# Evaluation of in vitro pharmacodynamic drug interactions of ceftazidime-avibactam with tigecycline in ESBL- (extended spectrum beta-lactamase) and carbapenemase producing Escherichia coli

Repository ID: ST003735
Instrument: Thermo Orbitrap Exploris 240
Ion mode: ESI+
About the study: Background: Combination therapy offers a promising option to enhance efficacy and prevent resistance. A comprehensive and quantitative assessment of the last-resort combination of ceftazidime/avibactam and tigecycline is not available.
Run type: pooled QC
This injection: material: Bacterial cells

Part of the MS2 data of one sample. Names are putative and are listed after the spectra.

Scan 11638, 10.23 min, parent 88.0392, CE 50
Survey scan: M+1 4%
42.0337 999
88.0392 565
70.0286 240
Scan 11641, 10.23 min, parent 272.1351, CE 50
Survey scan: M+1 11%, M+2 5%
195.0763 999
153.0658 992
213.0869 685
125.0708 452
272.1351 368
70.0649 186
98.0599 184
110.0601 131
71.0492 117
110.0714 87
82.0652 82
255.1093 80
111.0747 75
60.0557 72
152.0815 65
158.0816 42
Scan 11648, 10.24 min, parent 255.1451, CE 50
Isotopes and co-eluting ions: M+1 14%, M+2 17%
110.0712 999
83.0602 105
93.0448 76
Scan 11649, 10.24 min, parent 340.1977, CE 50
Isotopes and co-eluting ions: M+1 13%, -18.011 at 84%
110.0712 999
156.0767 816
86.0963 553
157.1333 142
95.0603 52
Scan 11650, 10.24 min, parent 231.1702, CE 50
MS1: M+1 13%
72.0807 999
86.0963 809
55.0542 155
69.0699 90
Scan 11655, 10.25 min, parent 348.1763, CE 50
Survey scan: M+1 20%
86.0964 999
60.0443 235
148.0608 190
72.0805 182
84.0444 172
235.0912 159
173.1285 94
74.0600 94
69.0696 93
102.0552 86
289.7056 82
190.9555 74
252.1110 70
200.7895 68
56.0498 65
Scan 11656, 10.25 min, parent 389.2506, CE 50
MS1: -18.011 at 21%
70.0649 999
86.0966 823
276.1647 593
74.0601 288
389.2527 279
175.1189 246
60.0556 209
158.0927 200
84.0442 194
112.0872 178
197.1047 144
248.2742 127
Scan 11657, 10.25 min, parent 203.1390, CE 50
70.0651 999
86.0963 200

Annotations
11638 (88.0392): Ion C3H6NO2+, likely [M+H]+ of C3H5NO2; structure open.
Structure candidates for C3H5NO2 [M+H]+, most likely first: Dehydroalanine, C=C(N)C(=O)O, p=0.22; aziridine-2-carboxylic acid, O=C(O)C1CN1, p=0.07; not listed, p=0.71
Peaks: 88.0392 C3H6NO2+ precursor; 70.0286 C3H4NO+ (H2O lost); 42.0337 C2H4N+ (CH2O2 lost)
11641 (272.1351): Ion C10H18N5O4+, likely [M+H]+ of C10H17N5O4; structure open. Likely class: Carboxylic acids and derivatives.
Structure candidates for C10H17N5O4 [M+H]+, most likely first: cyclo(L-arginyl-aspartyl), N=C(N)NCCCC1NC(=O)C(CC(=O)O)NC1=O, p=0.39; not listed, p=0.61
Peaks: 272.1351 C10H18N5O4+ precursor; 255.1093 C10H15N4O4+ (NH3 lost); 213.0869 C9H13N2O4+ (CH5N3 lost); 195.0763 C9H11N2O3+ (CH7N3O lost); 158.0816 C7H12NO3+; 153.0658 C7H9N2O2+; 152.0815 C7H10N3O+; 125.0708 C6H9N2O+; 110.0714 C5H8N3+; 110.0601 C6H8NO+; 98.0599 C5H8NO+; 82.0652 C5H8N+; 71.0492 C4H7O+; 70.0649 C4H8N+
11648 (255.1451): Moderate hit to histidyl-dl-valine, C(=O)(NC(C(=O)O)C(C)C)C(N)Cc1cnc[nH]1; C11H18N4O3 as [M+H]+. The formula is firmer than the structure.
Peaks: 110.0712 C5H8N3+; 93.0448 C5H5N2+; 83.0602 C4H7N2+
11649 (340.1977): Ion C15H26N5O4+, likely [M+H]+ of C15H25N5O4; structure open.
Structure candidates for C15H25N5O4 [M+H]+, most likely first: CCC(C)C(NC(=O)C(C)N)C(=O)NC(Cc1cnc[nH]1)C(=O)O, p=0.46; CC(C)CC(NC(=O)C(C)N)C(=O)NC(Cc1cnc[nH]1)C(=O)O, p=0.05; not listed, p=0.49
Peaks: 157.1333 C8H17N2O+; 156.0767 C6H10N3O2+; 110.0712 C5H8N3+; 95.0603 C5H7N2+; 86.0963 C5H12N+
11650 (231.1702): Putatively ValylIsoleucine (C11H22N2O3, [M+H]+): CCC(C)C(NC(=O)C(N)C(C)C)C(=O)O No standard was run, so an isomer is possible.
Peaks: 86.0963 C5H12N+; 72.0807 C4H10N+; 55.0542 C4H7+
11655 (348.1763): Ion C14H26N3O7+, likely [M+H]+ of C14H25N3O7; structure open.
Structure candidates for C14H25N3O7 [M+H]+, most likely first: Ile-Ser-Glu, CCC(C)C(N)C(=O)NC(CO)C(=O)NC(CCC(=O)O)C(=O)O, p=0.45; Ile-Glu-Ser, CCC(C)C(N)C(=O)NC(CCC(=O)O)C(=O)NC(CO)C(=O)O, p=0.04; not listed, p=0.51
Peaks: 173.1285 C8H17N2O2+; 148.0608 C5H10NO4+; 102.0552 C4H8NO2+; 86.0964 C5H12N+; 84.0444 C4H6NO+; 74.0600 C3H8NO+; 72.0805 C4H10N+; 69.0696 C5H9+; 60.0443 C2H6NO+; 56.0498 C3H6N+
11656 (389.2506): Ion C16H33N6O5+, likely [M+H]+ of C16H32N6O5; structure open. Likely class: Polypeptides.
Peaks: 389.2527 C16H33N6O5+ precursor; 197.1047 C10H15NO3+•; 175.1189 C6H15N4O2+; 158.0927 C6H12N3O2+; 112.0872 C5H10N3+; 86.0966 C5H12N+; 84.0442 C4H6NO+; 74.0601 C3H8NO+; 70.0649 C4H8N+
11657 (203.1390): Ion formula C9H19N2O3+; adduct and structure open.
Peaks: 86.0963 C5H12N+; 70.0651 C4H8N+
